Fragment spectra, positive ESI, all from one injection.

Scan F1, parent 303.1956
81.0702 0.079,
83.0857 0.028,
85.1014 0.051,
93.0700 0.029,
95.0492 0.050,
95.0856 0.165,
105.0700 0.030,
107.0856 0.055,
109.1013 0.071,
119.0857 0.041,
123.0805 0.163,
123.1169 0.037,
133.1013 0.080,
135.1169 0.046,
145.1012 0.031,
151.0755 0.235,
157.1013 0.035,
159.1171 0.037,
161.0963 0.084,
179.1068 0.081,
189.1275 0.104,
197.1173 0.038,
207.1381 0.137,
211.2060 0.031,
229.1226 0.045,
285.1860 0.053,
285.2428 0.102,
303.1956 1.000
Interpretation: Main product ions: 207.1381 C13H19O2+, 151.0755 C9H11O2+, 123.0805 C8H11O+, 95.0856 C7H11+. The ion is C19H27O3+. Retention 588 s.

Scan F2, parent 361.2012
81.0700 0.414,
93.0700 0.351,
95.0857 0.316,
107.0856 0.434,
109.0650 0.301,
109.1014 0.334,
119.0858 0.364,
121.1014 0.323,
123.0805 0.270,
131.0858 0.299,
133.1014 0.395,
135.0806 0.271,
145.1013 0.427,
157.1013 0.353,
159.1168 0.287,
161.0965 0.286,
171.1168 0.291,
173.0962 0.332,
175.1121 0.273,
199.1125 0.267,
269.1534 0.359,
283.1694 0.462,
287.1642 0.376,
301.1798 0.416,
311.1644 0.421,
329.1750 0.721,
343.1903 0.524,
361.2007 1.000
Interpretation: The ion is C21H29O5+. Retention 573 s.

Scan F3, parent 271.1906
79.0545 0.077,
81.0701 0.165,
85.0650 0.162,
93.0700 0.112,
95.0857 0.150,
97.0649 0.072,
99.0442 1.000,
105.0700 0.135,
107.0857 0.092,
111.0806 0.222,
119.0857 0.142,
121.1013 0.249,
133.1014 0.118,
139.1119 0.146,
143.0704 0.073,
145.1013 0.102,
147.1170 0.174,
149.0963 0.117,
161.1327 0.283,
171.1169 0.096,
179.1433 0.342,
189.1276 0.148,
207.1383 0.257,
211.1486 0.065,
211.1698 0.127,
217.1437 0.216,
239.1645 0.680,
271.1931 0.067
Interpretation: Fragments: 239.1645 C14H23O3+, 179.1433 C12H19O+, 99.0442 C5H7O2+. Ion C15H27O4+, likely [M+H]+ of C15H26O4; structure open. Retention 590 s.

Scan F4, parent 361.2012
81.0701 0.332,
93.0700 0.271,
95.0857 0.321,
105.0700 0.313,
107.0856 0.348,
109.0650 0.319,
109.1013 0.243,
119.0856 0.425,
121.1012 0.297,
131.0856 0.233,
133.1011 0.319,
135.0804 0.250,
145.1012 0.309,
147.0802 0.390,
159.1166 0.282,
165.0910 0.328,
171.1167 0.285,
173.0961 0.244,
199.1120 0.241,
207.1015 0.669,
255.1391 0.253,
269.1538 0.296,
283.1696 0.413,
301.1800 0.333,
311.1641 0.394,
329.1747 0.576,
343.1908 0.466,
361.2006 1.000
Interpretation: Assigned ions: 343.1908 C21H27O4+, 329.1747 C20H25O4+, 311.1641 C20H23O3+, 283.1696 C19H23O2+, 207.1015 C12H15O3+, 119.0856 C9H11+. The ion is C21H29O5+. Retention 567 s.

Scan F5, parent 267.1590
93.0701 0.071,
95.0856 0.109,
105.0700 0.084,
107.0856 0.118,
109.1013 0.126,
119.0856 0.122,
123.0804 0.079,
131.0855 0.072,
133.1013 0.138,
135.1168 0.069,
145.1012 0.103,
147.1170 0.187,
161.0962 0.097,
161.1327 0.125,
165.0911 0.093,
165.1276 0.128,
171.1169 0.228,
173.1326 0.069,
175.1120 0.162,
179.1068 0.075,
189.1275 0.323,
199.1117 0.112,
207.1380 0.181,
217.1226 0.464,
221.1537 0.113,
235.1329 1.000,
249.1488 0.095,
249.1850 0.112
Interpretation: Main product ions: 235.1329 C14H19O3+, 217.1226 C14H17O2+. The ion is C15H23O4+. Retention 571 s.

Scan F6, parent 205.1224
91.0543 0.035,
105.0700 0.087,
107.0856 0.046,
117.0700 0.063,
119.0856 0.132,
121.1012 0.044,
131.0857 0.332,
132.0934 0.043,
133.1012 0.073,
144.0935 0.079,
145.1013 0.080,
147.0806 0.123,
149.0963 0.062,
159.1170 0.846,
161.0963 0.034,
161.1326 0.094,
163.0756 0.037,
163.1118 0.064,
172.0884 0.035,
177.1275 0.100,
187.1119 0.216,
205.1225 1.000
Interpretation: The ion is C13H17O2+. Retention 569 s.

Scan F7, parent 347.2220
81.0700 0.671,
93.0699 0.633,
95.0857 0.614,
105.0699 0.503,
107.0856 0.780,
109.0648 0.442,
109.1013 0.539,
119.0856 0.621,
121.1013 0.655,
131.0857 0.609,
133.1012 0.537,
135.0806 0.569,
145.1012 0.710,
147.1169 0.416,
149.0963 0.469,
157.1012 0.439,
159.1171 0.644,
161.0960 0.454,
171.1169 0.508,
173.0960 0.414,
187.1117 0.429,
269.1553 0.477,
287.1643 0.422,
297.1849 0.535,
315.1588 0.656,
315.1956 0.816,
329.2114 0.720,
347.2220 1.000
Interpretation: Assigned ions: 329.2114 C21H29O3+, 315.1956 C20H27O3+, 107.0856 C8H11+. The ion is C21H31O4+. Retention 594 s.

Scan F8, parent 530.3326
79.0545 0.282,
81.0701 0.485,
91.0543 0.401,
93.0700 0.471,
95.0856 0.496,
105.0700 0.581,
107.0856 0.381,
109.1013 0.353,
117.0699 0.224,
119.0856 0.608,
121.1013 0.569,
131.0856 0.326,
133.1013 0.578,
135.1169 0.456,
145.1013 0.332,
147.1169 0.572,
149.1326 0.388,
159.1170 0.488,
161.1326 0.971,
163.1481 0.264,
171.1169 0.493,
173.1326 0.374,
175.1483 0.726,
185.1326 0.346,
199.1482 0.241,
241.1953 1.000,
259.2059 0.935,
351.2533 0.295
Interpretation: Fragment formulas: 259.2059 C18H27O+, 241.1953 C18H25+, 175.1483 C13H19+, 161.1326 C12H17+, 119.0856 C9H11+, 105.0700 C8H9+. Ion C27H48NO9+, likely [M+NH4]+ of C27H44O9; structure open. Retention 577 s.

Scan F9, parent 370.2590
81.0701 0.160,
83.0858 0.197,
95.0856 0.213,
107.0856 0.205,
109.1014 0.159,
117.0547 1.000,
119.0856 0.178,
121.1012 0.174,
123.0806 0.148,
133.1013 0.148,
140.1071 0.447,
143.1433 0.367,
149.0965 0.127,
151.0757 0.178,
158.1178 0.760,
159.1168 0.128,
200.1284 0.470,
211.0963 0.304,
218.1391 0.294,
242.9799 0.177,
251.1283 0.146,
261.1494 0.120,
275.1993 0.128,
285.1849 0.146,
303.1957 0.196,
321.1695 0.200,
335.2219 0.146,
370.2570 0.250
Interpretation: Assigned ions: 200.1284 C10H18NO3+, 158.1178 C8H16NO2+, 117.0547 C5H9O3+. The ion is C20H36NO5+. Retention 588 s.

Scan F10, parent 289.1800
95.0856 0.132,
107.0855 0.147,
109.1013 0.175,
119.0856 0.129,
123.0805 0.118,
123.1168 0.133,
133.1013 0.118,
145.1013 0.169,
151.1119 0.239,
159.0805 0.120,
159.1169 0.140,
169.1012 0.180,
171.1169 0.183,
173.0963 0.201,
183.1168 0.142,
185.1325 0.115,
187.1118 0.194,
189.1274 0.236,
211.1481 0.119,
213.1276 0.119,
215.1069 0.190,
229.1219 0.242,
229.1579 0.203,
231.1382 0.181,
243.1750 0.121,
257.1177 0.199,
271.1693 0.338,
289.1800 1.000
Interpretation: Fragment formulas: 271.1693 C18H23O2+, 229.1219 C15H17O2+. The ion is C18H25O3+. Retention 582 s.

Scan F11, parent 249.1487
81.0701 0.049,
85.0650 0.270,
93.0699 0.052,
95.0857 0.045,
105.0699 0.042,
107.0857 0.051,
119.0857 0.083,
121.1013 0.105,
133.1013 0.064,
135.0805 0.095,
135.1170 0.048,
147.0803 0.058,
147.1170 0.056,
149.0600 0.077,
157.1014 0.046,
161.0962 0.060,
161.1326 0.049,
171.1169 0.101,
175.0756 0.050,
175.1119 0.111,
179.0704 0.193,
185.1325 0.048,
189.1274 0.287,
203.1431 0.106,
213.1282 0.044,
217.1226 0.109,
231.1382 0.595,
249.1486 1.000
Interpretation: Peaks explained: 231.1382 C15H19O2+, 217.1226 C14H17O2+, 189.1274 C13H17O+, 179.0704 C10H11O3+, 175.1119 C12H15O+, 85.0650 C5H9O+. The ion is C15H21O3+. Retention 580 s.

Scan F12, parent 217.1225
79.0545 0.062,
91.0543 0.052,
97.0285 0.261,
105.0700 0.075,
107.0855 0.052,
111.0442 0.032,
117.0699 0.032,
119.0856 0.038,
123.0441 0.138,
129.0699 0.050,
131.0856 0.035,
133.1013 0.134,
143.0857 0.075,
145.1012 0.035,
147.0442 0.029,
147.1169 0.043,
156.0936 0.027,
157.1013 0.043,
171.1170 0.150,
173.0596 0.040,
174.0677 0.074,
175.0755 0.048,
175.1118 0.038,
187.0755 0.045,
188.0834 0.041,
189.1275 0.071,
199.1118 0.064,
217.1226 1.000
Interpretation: Main product ions: 189.1275 C13H17O+, 171.1170 C13H15+, 143.0857 C11H11+, 123.0441 C7H7O2+, 105.0700 C8H9+, 97.0285 C5H5O2+. The ion is C14H17O2+. Retention 569 s.

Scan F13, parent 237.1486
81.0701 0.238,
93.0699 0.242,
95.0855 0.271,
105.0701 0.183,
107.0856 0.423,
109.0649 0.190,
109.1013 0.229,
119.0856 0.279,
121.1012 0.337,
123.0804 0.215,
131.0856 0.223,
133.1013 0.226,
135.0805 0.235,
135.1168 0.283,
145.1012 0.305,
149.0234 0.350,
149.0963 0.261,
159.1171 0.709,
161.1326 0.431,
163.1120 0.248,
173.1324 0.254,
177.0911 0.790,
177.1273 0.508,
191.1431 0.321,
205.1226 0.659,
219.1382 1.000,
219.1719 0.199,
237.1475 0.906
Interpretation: Assigned ions: 219.1382 C14H19O2+, 205.1226 C13H17O2+, 177.0911 C11H13O2+, 159.1171 C12H15+. Ion C14H21O3+, likely [M+H]+ of C14H20O3; structure open. Retention 576 s.

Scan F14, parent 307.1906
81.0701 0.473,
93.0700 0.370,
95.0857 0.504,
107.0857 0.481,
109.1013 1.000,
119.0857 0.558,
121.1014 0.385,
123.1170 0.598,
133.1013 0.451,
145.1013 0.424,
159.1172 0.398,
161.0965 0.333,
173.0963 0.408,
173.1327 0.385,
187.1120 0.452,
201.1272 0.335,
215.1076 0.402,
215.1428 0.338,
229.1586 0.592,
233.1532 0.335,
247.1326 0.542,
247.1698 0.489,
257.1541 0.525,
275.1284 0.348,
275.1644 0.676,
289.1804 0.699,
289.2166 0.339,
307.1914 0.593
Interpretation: Assigned ions: 289.1804 C18H25O3+, 275.1644 C17H23O3+, 109.1013 C8H13+. The ion is C18H27O4+. Retention 595 s.

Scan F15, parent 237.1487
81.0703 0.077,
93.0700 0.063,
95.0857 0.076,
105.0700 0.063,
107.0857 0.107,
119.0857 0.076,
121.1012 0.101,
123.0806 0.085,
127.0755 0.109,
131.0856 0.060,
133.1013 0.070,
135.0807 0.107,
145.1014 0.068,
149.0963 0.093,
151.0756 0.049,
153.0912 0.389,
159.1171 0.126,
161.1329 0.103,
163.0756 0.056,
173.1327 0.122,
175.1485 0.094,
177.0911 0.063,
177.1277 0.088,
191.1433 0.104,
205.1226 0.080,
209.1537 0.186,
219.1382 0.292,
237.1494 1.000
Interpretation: Main product ions: 219.1382 C14H19O2+, 209.1537 C13H21O2+, 173.1327 C13H17+, 159.1171 C12H15+, 153.0912 C9H13O2+, 107.0857 C8H11+. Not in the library, but it fragments like Terrecyclic Acid (C=C1C(=O)CC2C3CCC(C(=O)O)C12CC3(C)C) offset by -12.0000 = -C. That gives C14H20O3 ([M+H]+). Treat the relationship as a lead only. Retention 594 s.

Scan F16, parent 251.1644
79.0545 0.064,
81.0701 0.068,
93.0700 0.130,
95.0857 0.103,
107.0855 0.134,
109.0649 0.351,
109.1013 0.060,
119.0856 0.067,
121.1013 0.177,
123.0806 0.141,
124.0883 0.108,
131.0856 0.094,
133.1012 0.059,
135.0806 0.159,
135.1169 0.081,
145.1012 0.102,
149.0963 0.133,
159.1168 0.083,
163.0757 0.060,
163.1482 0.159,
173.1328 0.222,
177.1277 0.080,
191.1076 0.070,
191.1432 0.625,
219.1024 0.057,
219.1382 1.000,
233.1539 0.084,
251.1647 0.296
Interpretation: Assigned ions: 219.1382 C14H19O2+, 191.1432 C13H19O+. Ion C15H23O3+, likely [M+H]+ of C15H22O3; structure open. Retention 593 s.

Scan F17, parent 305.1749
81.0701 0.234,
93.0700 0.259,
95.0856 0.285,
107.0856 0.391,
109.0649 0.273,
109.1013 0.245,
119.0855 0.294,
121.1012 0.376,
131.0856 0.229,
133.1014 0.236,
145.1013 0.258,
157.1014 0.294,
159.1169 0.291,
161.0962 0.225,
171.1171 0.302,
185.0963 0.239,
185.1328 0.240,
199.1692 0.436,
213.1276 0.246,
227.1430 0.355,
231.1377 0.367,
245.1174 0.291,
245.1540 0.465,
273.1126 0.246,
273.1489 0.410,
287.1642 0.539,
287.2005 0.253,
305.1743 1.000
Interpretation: Main product ions: 287.1642 C18H23O3+, 273.1489 C17H21O3+, 245.1540 C16H21O2+, 231.1377 C15H19O2+, 121.1012 C9H13+, 107.0856 C8H11+. The ion is C18H25O4+. Retention 574 s.

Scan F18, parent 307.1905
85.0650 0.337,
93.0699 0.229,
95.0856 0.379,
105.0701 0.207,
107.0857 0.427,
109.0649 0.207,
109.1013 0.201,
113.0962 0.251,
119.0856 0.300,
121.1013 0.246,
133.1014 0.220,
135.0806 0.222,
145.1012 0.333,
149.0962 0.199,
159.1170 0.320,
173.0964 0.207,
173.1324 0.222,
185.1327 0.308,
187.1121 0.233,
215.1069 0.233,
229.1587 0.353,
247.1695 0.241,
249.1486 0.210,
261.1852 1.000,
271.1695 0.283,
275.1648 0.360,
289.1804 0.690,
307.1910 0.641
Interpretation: Assigned ions: 289.1804 C18H25O3+, 275.1648 C17H23O3+, 261.1852 C17H25O2+, 229.1587 C16H21O+, 107.0857 C8H11+, 95.0856 C7H11+. The ion is C18H27O4+. Retention 582 s.

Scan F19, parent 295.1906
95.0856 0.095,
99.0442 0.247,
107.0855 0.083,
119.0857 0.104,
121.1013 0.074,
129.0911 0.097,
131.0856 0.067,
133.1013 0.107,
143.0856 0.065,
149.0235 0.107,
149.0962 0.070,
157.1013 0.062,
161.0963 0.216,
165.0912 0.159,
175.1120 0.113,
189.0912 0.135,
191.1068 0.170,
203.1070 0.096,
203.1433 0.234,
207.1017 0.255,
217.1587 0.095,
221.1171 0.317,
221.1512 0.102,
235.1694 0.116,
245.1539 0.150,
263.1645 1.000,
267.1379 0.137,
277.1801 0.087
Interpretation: Fragment formulas: 263.1645 C16H23O3+, 221.1171 C13H17O3+. Ion C17H27O4+, likely [M+H]+ of C17H26O4; structure open. Retention 581 s.

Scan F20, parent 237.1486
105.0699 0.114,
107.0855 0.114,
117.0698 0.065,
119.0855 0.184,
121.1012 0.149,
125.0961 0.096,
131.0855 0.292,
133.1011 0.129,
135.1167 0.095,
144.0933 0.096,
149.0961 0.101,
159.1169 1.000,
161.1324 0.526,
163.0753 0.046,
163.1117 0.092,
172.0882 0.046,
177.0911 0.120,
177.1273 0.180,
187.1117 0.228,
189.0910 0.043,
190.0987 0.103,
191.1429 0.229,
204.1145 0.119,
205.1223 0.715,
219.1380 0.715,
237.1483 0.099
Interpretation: Peaks explained: 219.1380 C14H19O2+, 205.1223 C13H17O2+, 161.1324 C12H17+, 159.1169 C12H15+. Ion C14H21O3+, likely [M+H]+ of C14H20O3; structure open. Retention 568 s.

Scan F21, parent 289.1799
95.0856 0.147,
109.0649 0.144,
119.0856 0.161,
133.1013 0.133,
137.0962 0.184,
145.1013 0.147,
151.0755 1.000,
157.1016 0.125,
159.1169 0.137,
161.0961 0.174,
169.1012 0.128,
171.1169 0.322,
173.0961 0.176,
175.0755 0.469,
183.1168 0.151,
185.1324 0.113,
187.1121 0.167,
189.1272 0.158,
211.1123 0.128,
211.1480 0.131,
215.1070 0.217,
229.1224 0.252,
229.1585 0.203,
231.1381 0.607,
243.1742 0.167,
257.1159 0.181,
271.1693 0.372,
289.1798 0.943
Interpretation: Fragments: 271.1693 C18H23O2+, 231.1381 C15H19O2+, 229.1224 C15H17O2+, 175.0755 C11H11O2+, 171.1169 C13H15+, 151.0755 C9H11O2+. The ion is C18H25O3+. Retention 566 s.

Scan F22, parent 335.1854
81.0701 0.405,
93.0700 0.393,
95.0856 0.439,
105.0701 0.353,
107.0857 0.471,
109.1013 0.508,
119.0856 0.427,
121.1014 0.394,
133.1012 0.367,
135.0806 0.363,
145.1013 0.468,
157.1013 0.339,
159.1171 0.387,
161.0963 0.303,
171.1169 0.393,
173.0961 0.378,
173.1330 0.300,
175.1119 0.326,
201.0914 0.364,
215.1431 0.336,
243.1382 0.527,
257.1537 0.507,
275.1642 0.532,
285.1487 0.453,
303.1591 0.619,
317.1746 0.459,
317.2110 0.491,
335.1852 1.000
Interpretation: Assigned ions: 303.1591 C18H23O4+, 275.1642 C17H23O3+, 243.1382 C16H19O2+, 109.1013 C8H13+. The ion is C19H27O5+. Retention 567 s.

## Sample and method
Source given for the study: Ocean Environmental Samples
Mass spectrometer: Q Exactive
Method: Q Exactive LC-MS
Title: 220420 PlumesBlooms EnvMetabOrbi
